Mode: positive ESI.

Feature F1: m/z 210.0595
Large (>15%): 129.018 [C5H5O4+ loss of CH7NO3], 139.001, 147.025, 150.092, 157.011 [C6H5O5+ loss of 2 H2O + NH3], 165.047, 175.021 [C6H7O6+ loss of H2O + NH3], 189.003, 193.033 [C6H9O7+ loss of NH3], 210.061 [C6H12NO7+ (precursor)]
Small (<15%): 121.062, 188.969, 189.223, 208.066
Interpretation: Composition C6H12NO7+; not identified further. Observed at 22 s.

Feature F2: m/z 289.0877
Large (>15%): 289.088 [C10H18NaO8+ (precursor)]
Small (<15%): 81.029 [C3H6NaO+], 85.028 [C4H5O2+], 127.037 [C6H7O3+], 134.082, 145.048 [C6H9O4+], 146.017, 185.041 [C6H10NaO5+], 187.015, 198.134, 203.052, 223.028, 263.070 [C8H16NaO8+ loss of C2H2], 280.069
Interpretation: Ion C10H18NaO8+, likely [M+Na]+ of C10H18O8; structure open. Class: Organooxygen compounds. Observed at 35 s.
Possible structures for C10H18O8 [M+Na]+ (probability): CC(C)(OC1OC(CO)C(O)C(O)C1O)C(=O)O: 0.46 | CC(C)(O)C(=O)OC1OC(CO)C(O)C(O)C1O (in silico): 0.04 | something else: 0.50

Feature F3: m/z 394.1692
Large (>15%): 147.043 [C9H7O2+], 167.066, 179.069 [C10H11O3+], 197.081
Small (<15%): 137.058 [C8H9O2+], 151.075 [C9H11O2+], 163.073 [C10H11O2+], 169.089, 174.068, 180.047, 241.041, 247.051, 311.106, 349.050
Interpretation: Composition C16H28NO10+; not identified further. Observed at 56 s.

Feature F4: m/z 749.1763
Large (>15%): 127.038 [C6H7O3+], 375.091 [C15H19O11+]
Small (<15%): 128.043, 145.049, 151.038, 159.029, 169.047 [C8H9O4+], 193.048, 231.051, 339.072, 376.095
Interpretation: Composition C30H37O22+; not identified further. Class: Organooxygen compounds. Observed at 71 s.

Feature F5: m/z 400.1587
Large (>15%): 121.064 [C8H9O+], 400.158 [C18H26NO9+ (precursor)]
Small (<15%): 105.029, 109.027 [C6H5O2+], 122.066, 127.036, 145.048 [C6H9O4+], 152.105 [C9H14NO+], 187.060, 314.156 [C15H24NO6+ loss of C3H2O3], 315.166, 334.042, 356.169 [C17H26NO7+ loss of CO2], 398.077
Interpretation: Ion C18H26NO9+, likely [M+H]+ of C18H25NO9; structure open. Class: Organooxygen compounds. Observed at 74 s.
Possible structures for C18H25NO9 [M+H]+ (probability): CNCCc1ccc(OC2OC(COC(=O)CC(=O)O)C(O)C(O)C2O)cc1 (in silico): 0.22 | something else: 0.78

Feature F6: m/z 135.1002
Large (>15%): 89.058 [C4H9O2+ loss of C2H6O], 135.100 [C6H15O3+ (precursor)]
Small (<15%): 91.051, 91.073 [C4H11O2+ loss of C2H4O], 114.090, 116.067, 117.090 [C6H13O2+ loss of H2O]
Interpretation: Ion C6H15O3+, likely [M+H]+ of C6H14O3; structure open. Observed at 83 s.
Possible structures for C6H14O3 [M+H]+ (probability): 2-(2-Ethoxyethoxy)ethanol, CCOCCOCCO: 0.29 | something else: 0.71

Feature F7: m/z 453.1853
Large (>15%): 160.075 [C10H10NO+], 453.186 [C21H29N2O9+ (precursor)]
Small (<15%): 85.031, 161.078, 177.054 [C10H9O3+], 202.084 [C12H12NO2+], 205.131 [C12H17N2O+], 206.137, 219.016, 328.116, 364.144, 367.183 [C18H27N2O6+ loss of C3H2O3], 408.128 [C19H22NO9+ loss of C2H7N], 409.194 [C20H29N2O7+ loss of CO2]
Interpretation: Ion C21H29N2O9+, likely [M+H]+ of C21H28N2O9; structure open. Observed at 84 s.
Possible structures for C21H28N2O9 [M+H]+ (probability): CN(C)CCc1c[nH]c2ccc(OC3OC(COC(=O)CC(=O)O)C(O)C(O)C3O)cc12 (in silico): 0.12 | CN(C)CCc1c[nH]c2cccc(OC3OC(COC(=O)CC(=O)O)C(O)C(O)C3O)c12 (in silico): 0.06 | something else: 0.82

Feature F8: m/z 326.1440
Large (>15%): 85.028 [C4H5O2+], 87.008, 105.017 [C3H5O4+], 109.027 [C6H5O2+], 127.038 [C6H7O3+], 145.048 [C6H9O4+], 159.028 [C6H7O5+], 162.053 [C9H8NO2+], 231.047 [C9H11O7+ loss of C3H13NO2], 249.059 [C9H13O8+ loss of C3H11NO], 250.066, 291.105 [C12H19O8+ loss of H2O + NH3], 326.144 [C12H24NO9+ (precursor)]
Small (<15%): 311.101
Interpretation: Composition C12H24NO9+; not identified further. Class: Organooxygen compounds. Observed at 87 s.

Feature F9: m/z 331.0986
Large (>15%): 105.033 [C7H5O+], 331.098 [C12H20NaO9+ (precursor)]
Small (<15%): 106.041, 123.045, 137.057, 149.057 [C9H9O2+], 165.037 [C5H9O6+], 267.003, 279.055, 279.070 [C10H15O9+ loss of C2H5Na], 287.110, 297.060, 311.110, 321.088
Interpretation: Ion C12H20NaO9+, likely [M+Na]+ of C12H20O9; structure open. Another ion of the same compound would help confirm this. Observed at 88 s.

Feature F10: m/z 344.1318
Large (>15%): 147.042 [C9H7O2+], 165.052 [C9H9O3+], 180.097, 211.143, 344.131 [C15H22NO8+ (precursor)]
Small (<15%): 105.034 [C7H5O+], 107.047, 151.039 [C8H7O3+], 182.087, 217.142, 283.094, 299.097, 315.147, 342.324
Interpretation: Composition C15H22NO8+; not identified further. Observed at 98 s.
Possible structures for C15H18O8 [M+NH4]+ (probability): O=C(O)C=Cc1ccc(OC2OC(CO)C(O)C(O)C2O)cc1: 0.10 | Coumaroyl Hexoside, O=C(C=Cc1ccc(O)cc1)OC1OC(CO)C(O)C(O)C1O: 0.08 | something else: 0.82

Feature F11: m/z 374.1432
Large (>15%): 145.027 [C9H5O2+], 177.054 [C10H9O3+], 195.065 [C10H11O4+]
Small (<15%): 85.028 [C4H5O2+], 127.037 [C6H7O3+], 145.047, 180.084 [C6H14NO5+], 196.066, 207.060, 247.111, 325.061, 371.662, 372.172, 374.141 [C16H24NO9+ (precursor)]
Interpretation: Ion C16H24NO9+, likely [M+NH4]+ of C16H20O9; structure open. Class: Organooxygen compounds. Observed at 106 s.
Possible structures for C16H20O9 [M+NH4]+ (probability): COc1cc(C=CC(=O)O)ccc1OC1OC(CO)C(O)C(O)C1O: 0.45 | Feruloyl Hexoside, COc1cc(C=CC(=O)OC2OC(CO)C(O)C(O)C2O)ccc1O: 0.12 | COc1ccc(C=CC(=O)O)cc1OC1OC(CO)C(O)C(O)C1O: 0.04 | something else: 0.39

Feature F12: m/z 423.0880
Large (>15%): 177.053 [C10H9O3+], 247.040 [C7H12NaO8+], 423.089 [C17H20NaO11+ (precursor)]
Small (<15%): 145.028 [C9H5O2+], 147.043 [C9H7O2+], 148.042, 149.055 [C7H10NaO2+], 177.018 [C9H5O4+], 178.059, 179.062, 183.024 [C6H8NaO5+], 199.034 [C10H8NaO3+], 229.033 [C9H9O7+], 248.048
Interpretation: Ion C17H20NaO11+, likely [M+Na]+ of C17H20O11; structure open. Observed at 108 s.
Possible structures for C17H20O11 [M+Na]+ (probability): COc1cc(C=CC(=O)OC(C(=O)O)C(O)C(OC)C(O)C(=O)O)ccc1O: 0.13 | something else: 0.87

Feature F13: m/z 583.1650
Large (>15%): 121.027 [C7H5O2+], 163.037 [C9H7O3+], 193.029, 195.028 [C9H7O5+], 219.028 [C11H7O5+], 249.039 [C12H9O6+], 297.056 [C13H13O8+], 313.073 [C10H17O11+], 331.081, 415.103 [C14H23O14+], 433.109 [C21H21O10+], 434.114, 451.120 [C21H23O11+], 452.148
Interpretation: Composition C26H31O15+; not identified further. Observed at 111 s.

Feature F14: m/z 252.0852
Large (>15%): 79.053 [C6H7+], 104.033 [C3H6NO3+], 107.048 [C7H7O+], 149.059 [C9H9O2+], 192.063 [C10H10NO3+ loss of C2H4O2], 234.074 [C12H12NO4+ loss of H2O], 252.085 [C12H14NO5+ (precursor)]
Small (<15%): 105.033 [C7H5O+], 117.012, 153.053 [C8H9O3+ loss of C4H5NO2], 178.052, 193.070, 221.115, 222.085
Interpretation: Ion formula probably C12H14NO5+. Observed at 112 s.

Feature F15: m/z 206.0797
Large (>15%): 120.080 [C8H10N+ loss of C3H2O3], 146.058 [C9H8NO+ loss of C2H4O2], 188.068 [C11H10NO2+ loss of H2O], 206.079 [C11H12NO3+ (precursor)]
Small (<15%): 118.071, 120.043 [C7H6NO+ loss of C4H6O2], 121.084, 154.058, 157.040, 158.995, 179.966, 184.043, 188.044, 189.078
Interpretation: Composition C11H12NO3+; not identified further. Possibly formed in the source. Observed at 123 s.

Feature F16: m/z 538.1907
Large (>15%): 150.089 [C9H12NO+], 152.072, 170.082, 175.039 [C10H7O3+], 207.064 [C11H11O4+], 355.114 [C20H19O6+], 536.211, 538.188 [C25H32NO12+ (precursor)]
Small (<15%): 147.042 [C9H7O2+], 163.037 [C9H7O3+], 325.100, 518.200, 519.205, 535.178
Interpretation: Ion C25H32NO12+, likely [M+H]+ of C25H31NO12; structure open. Observed at 126 s.
Possible structures for C25H31NO12 [M+H]+ (probability): COc1cc(C=CC(=O)OCC2OC(OCc3cnc(C)c(O)c3CO)C(O)C(O)C2O)cc(OC)c1O (in silico): 0.18 | something else: 0.82

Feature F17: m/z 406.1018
Large (>15%): 91.055 [C4H8FO+], 121.030, 127.036, 137.059, 177.013, 189.039 [C5H11F2O3S+], 223.022, 235.094, 313.072, 320.098, 360.085, 377.073 [C15H16F3N2O4S+ loss of CH3N], 396.064, 406.103 [C16H19F3N3O4S+ (precursor)]
Interpretation: Ion C16H19F3N3O4S+; neutral C16H18F3N3O4S, RDBE 8; structure open. Observed at 135 s.

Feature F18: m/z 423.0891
Large (>15%): 423.089 [C17H20NaO11+ (precursor)]
Small (<15%): 127.037 [C6H7O3+], 149.062, 153.054 [C8H9O3+], 175.039 [C10H7O3+], 185.045, 227.047, 242.118, 271.042, 302.067, 337.089, 338.091, 379.099 [C16H20NaO9+ loss of CO2], 380.099
Interpretation: Ion C17H20NaO11+, likely [M+Na]+ of C17H20O11; structure open. Observed at 150 s.

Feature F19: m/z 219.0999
Large (>15%): 219.100 [C13H15O3+ (precursor)]
Small (<15%): 115.054 [C9H7+], 129.068 [C10H9+ loss of C3H6O3], 141.068 [C11H9+ loss of C2H6O3], 145.063 [C10H9O+ loss of C3H6O2], 157.064 [C11H9O+ loss of C2H6O2], 158.072, 159.077, 173.057 [C11H9O2+ loss of C2H6O], 174.066, 175.073 [C11H11O2+ loss of C2H4O], 189.090 [C12H13O2+ loss of CH2O], 200.066, 201.089 [C13H13O2+ loss of H2O]
Interpretation: Composition C13H15O3+; not identified further. Observed at 156 s.

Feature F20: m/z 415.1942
Large (>15%): 93.069 [C7H9+], 119.084 [C9H11+], 121.101 [C9H13+], 149.096 [C10H13O+], 167.106 [C10H15O2+], 311.148 [C16H23O6+], 384.149
Small (<15%): 120.086, 139.111 [C9H15O+], 147.063 [C6H11O4+], 293.131, 312.135, 362.139, 393.118
Interpretation: Composition C20H31O9+; not identified further. Observed at 188 s.

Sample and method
Organism: Citrus sinensis
Mass spectrometer: maXis 4G
Preparation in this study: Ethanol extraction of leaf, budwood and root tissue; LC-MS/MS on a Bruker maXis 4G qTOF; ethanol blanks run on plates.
Run details: extract: ethanol; genotype: rootstock Sour Orange; setting: orchard grove; strain: Parson Brown scion; health: Survivor; material: Leaf; disease rating: 2.5
Study: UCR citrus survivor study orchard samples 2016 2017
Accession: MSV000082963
